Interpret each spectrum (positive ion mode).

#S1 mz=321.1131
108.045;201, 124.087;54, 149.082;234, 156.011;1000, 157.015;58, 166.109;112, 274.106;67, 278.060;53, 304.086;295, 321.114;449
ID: Ion C13H17N6O2S+, likely [M+H]+ of C13H16N6O2S; structure open. Class: Benzene and substituted derivatives. RT 3.0 min.
Structure candidates for C13H16N6O2S [M+H]+, most likely first: Cc1cc(C)nc(NC(N)=NS(=O)(=O)c2ccc(N)cc2)n1 (in silico) 23% | none of these 77%
Peak assignments: 321.114 = precursor | 304.086 = C13H14N5O2S+ loss of NH3 | 166.109 = C7H12N5+ loss of C6H5NO2S | 156.011 = C6H6NO2S+ loss of C7H11N5 | 149.082 = C7H9N4+ loss of C6H8N2O2S | 124.087 = C6H10N3+ loss of C7H7N3O2S | 108.045 = C6H6NO+

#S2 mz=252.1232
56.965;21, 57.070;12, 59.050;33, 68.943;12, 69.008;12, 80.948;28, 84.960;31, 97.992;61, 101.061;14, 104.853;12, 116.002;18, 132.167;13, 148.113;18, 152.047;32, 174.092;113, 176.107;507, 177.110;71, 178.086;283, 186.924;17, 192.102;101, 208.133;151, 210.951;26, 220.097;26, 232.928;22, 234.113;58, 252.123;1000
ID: Ion C13H18NO4+, likely [M+H]+ of C13H17NO4; structure open. RT 2.6 min.
Structure candidates for C13H17NO4 [M+H]+, most likely first: C=CC1=CC(C(C)(C)C(=O)O)C=CN1C(=O)OC 5% | COC(=O)c1c(C=C(C)C(=O)O)c(C)n(C)c1C 5% | none of these 90%
Peak assignments: 252.123 = precursor | 234.113 = C13H16NO3+ loss of H2O | 220.097 = C12H14NO3+ loss of CH4O | 208.133 = C12H18NO2+ loss of CO2 | 192.102 = C11H14NO2+ loss of C2H4O2 | 178.086 = C10H12NO2+ loss of C3H6O2 | 176.107 = C11H14NO+ loss of C2H4O3 | 174.092 = C11H12NO+ loss of C2H6O3 | 59.050 = C3H7O+ loss of C10H11NO3

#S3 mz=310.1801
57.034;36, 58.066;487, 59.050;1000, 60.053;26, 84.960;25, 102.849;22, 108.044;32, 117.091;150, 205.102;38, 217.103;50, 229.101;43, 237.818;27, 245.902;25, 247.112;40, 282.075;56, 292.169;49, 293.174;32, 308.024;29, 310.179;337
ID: Composition C20H24NO2+; not identified further. RT 2.9 min.
Peak assignments: 310.179 = precursor | 292.169 = C20H22NO+ loss of H2O | 229.101 = C18H13+ loss of C2H11NO2 | 217.103 = C17H13+ loss of C3H11NO2 | 117.091 = C6H13O2+ loss of C14H11N | 59.050 = C3H7O+ | 58.066 = C3H8N+

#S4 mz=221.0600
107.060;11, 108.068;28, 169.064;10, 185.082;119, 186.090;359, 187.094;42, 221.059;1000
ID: Ion C10H10ClN4+, likely [M+H]+ of C10H9ClN4; structure open. RT 2.4 min.
Structure candidates for C10H9ClN4 [M+H]+, most likely first: 4-N-(6-chloropyridazin-3-yl)benzene-1,4-diamine, Nc1ccc(Nc2ccc(Cl)nn2)cc1 25% | 4-N-(5-chloropyrimidin-2-yl)benzene-1,4-diamine, Nc1ccc(Nc2ncc(Cl)cn2)cc1 4% | Nc1ccc(Nc2nccc(Cl)n2)cc1 (in silico) 3% | none of these 68%
Peak assignments: 221.059 = precursor | 185.082 = C10H9N4+ loss of HCl

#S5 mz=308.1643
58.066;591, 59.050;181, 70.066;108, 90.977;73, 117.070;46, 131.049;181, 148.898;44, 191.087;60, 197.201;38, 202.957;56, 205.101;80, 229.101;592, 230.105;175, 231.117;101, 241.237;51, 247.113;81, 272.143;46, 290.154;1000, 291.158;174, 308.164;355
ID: Ion C20H22NO2+, likely [M+H]+ of C20H21NO2; structure open. Class: Dibenzocycloheptenes. RT 3.1 min.
Peak assignments: 308.164 = precursor | 290.154 = C20H20NO+ loss of H2O | 272.143 = C20H18N+ loss of 2 H2O | 247.113 = C18H15O+ loss of C2H7NO | 231.117 = C18H15+ loss of C2H7NO2 | 229.101 = C18H13+ loss of C2H9NO2 | 205.101 = C16H13+ loss of C4H9NO2 | 191.087 = C15H11+ loss of C5H11NO2 | 131.049 = C9H7O+ loss of C11H15NO | 117.070 = C9H9+ loss of C11H13NO2 | 70.066 = C4H8N+ | 59.050 = C3H7O+ | 58.066 = C3H8N+

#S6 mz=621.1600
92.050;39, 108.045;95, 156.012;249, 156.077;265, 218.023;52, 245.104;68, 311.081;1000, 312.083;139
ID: Composition C24H29N8O8S2+; not identified further. Class: Benzene and substituted derivatives. RT 3.1 min.
Peak assignments: 156.077 = C6H10N3O2+ | 156.012 = C6H6NO2S+ | 108.045 = C6H6NO+

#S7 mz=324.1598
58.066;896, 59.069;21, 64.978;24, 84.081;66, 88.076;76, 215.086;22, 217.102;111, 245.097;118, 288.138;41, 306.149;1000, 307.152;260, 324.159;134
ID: Ion C20H22NO3+, likely [M+H]+ of C20H21NO3; structure open. RT 2.9 min.
Peak assignments: 324.159 = precursor | 306.149 = C20H20NO2+ loss of H2O | 288.138 = C20H18NO+ loss of 2 H2O | 245.097 = C18H13O+ loss of C2H9NO2 | 217.102 = C17H13+ loss of C3H9NO3 | 88.076 = C4H10NO+ | 84.081 = C5H10N+ | 58.066 = C3H8N+

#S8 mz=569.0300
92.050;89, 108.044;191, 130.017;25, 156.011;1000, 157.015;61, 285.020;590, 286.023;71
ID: Composition C20H19Cl2N8O4S2+; not identified further. Class: Benzene and substituted derivatives. RT 2.4 min.
Peak assignments: 108.044 = C6H6NO+ | 92.050 = C6H6N+

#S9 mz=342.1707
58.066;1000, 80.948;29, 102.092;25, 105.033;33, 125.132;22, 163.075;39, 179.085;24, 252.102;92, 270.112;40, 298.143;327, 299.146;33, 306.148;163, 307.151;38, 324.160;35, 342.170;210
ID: Composition C20H24NO4+; not identified further. RT 2.3 min.
Peak assignments: 342.170 = precursor | 306.148 = C20H20NO2+ loss of 2 H2O | 298.143 = C18H20NO3+ loss of C2H4O | 252.102 = C16H14NO2+ loss of C4H10O2 | 58.066 = C3H8N+

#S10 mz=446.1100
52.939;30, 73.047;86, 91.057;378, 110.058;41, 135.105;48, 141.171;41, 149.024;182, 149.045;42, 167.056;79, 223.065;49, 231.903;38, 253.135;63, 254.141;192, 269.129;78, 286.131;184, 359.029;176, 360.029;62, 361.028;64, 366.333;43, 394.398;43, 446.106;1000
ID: No confident match or formula. RT 2.6 min.

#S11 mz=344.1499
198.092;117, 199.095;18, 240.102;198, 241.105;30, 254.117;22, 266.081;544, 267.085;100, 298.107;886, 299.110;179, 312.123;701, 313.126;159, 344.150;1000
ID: Ion C19H22NO5+, likely [M+H]+ of C19H21NO5; structure open. RT 2.6 min.
Peak assignments: 344.150 = precursor | 312.123 = C18H18NO4+ loss of CH4O | 298.107 = C17H16NO4+ loss of C2H6O | 266.081 = C16H12NO3+ loss of C3H10O2 | 240.102 = C15H14NO2+ loss of C4H8O3 | 198.092 = C13H12NO+ loss of C6H10O4

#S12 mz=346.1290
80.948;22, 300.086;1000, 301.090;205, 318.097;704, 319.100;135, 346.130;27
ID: Ion C18H20NO6+, likely [M+H]+ of C18H19NO6; structure open. RT 3.1 min.
Peak assignments: 346.130 = precursor | 318.097 = C16H16NO6+ loss of C2H4 | 300.086 = C16H14NO5+ loss of C2H6O

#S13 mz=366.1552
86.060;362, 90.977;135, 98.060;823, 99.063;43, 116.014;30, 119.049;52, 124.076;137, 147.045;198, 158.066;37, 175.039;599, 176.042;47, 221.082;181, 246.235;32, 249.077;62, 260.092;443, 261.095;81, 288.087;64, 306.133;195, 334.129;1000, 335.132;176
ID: Ion C18H24NO7+, likely [M+H]+ of C18H23NO7; structure open. RT 2.8 min.
Peak assignments: 334.129 = C17H20NO6+ loss of CH4O | 306.133 = C16H20NO5+ loss of C2H4O2 | 288.087 = C15H14NO5+ loss of C3H10O2 | 260.092 = C14H14NO4+ loss of C4H10O3 | 249.077 = C13H13O5+ loss of C5H11NO2 | 221.082 = C12H13O4+ loss of C6H11NO3 | 175.039 = C10H7O3+ loss of C8H17NO4 | 147.045 = C9H7O2+ | 124.076 = C7H10NO+ | 119.049 = C8H7O+ | 98.060 = C5H8NO+ | 86.060 = C4H8NO+

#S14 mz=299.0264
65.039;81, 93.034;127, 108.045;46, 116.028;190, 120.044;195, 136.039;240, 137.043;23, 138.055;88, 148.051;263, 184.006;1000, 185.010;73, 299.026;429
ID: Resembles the [M+H]+ spectrum of sulfamethizole (Cc1nnc(NS(=O)(=O)c2ccc(N)cc2)s1, m/z 271.0318); the precursor differs by +CO. Ion C10H11N4O3S2+, neutral C10H10N4O3S2. The link is tentative. RT 2.3 min.
Peak assignments: 299.026 = precursor | 184.006 = C7H6NO3S+ loss of C3H5N3S | 148.051 = C7H6N3O+ loss of C3H5NO2S2 | 138.055 = C7H8NO2+ loss of C3H3N3OS2 | 136.039 = C7H6NO2+ loss of C3H5N3OS2 | 120.044 = C7H6NO+ loss of C3H5N3O2S2 | 116.028 = C3H6N3S+ loss of C7H5NO3S | 108.045 = C6H6NO+ loss of C4H5N3O2S2 | 93.034 = C6H5O+ | 65.039 = C5H5+

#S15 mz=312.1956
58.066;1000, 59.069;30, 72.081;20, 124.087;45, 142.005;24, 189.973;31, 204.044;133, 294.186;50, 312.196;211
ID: Ion C20H26NO2+, likely [M+H]+ of C20H25NO2; structure open. RT 2.9 min.
Peak assignments: 312.196 = precursor | 294.186 = C20H24NO+ loss of H2O | 58.066 = C3H8N+

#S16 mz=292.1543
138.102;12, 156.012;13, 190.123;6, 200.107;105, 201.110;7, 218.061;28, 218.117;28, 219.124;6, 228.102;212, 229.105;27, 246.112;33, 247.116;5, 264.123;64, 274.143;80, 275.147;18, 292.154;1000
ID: Ion C16H22NO4+, likely [M+H]+ of C16H21NO4; structure open. RT 2.7 min.
Peak assignments: 292.154 = precursor | 274.143 = C16H20NO3+ loss of H2O | 264.123 = C14H18NO4+ loss of C2H4 | 246.112 = C14H16NO3+ loss of C2H6O | 228.102 = C14H14NO2+ loss of C2H8O2 | 218.117 = C13H16NO2+ loss of C3H6O2 | 200.107 = C13H14NO+ loss of C3H8O3

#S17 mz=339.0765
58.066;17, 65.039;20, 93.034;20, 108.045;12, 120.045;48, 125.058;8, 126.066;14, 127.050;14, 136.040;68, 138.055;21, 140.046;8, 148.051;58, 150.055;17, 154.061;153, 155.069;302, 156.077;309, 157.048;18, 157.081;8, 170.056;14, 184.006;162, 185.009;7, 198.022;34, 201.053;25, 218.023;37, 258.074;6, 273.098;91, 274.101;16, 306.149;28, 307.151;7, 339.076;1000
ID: Ion C13H15N4O5S+, likely [M+H]+ of C13H14N4O5S; structure open. Class: Benzene and substituted derivatives. RT 3.0 min.
Structure candidates for C13H14N4O5S [M+H]+, most likely first: COc1cc(NS(=O)(=O)c2ccc(NC=O)cc2)nc(OC)n1 49% | COc1cc(OC)nc(NS(=O)(=O)c2ccc(NC=O)cc2)n1 (in silico) 6% | none of these 45%
Peak assignments: 339.076 = precursor | 273.098 = C13H13N4O3+ loss of H2O2S | 218.023 = C6H8N3O4S+ loss of C7H7NO | 198.022 = C8H8NO3S+ loss of C5H7N3O2 | 184.006 = C7H6NO3S+ loss of C6H9N3O2 | 170.056 = C6H8N3O3+ loss of C7H7NO2S | 156.077 = C6H10N3O2+ loss of C7H5NO3S | 154.061 = C6H8N3O2+ loss of C7H7NO3S | 148.051 = C7H6N3O+ loss of C6H9NO4S | 138.055 = C7H8NO2+ | 136.040 = C7H6NO2+ | 127.050 = C5H7N2O2+ | 126.066 = C5H8N3O+ | 120.045 = C7H6NO+ | 93.034 = C6H5O+ | 65.039 = C5H5+ | 58.066 = C3H8N+

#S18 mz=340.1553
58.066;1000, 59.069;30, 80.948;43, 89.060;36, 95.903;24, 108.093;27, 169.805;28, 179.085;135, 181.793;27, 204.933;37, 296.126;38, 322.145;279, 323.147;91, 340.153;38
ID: Composition C20H22NO4+; not identified further. RT 2.7 min.
Peak assignments: 340.153 = precursor | 322.145 = C20H20NO3+ loss of H2O | 179.085 = C14H11+ loss of C6H11NO4 | 58.066 = C3H8N+

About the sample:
Instrument: Q Exactive
Preparation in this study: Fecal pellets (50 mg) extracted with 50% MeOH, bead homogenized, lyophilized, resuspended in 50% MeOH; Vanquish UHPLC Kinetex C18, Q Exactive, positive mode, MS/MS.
Run type: standard
Material: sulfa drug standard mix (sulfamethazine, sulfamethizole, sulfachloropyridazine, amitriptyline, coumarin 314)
Study: ONR RatStudy
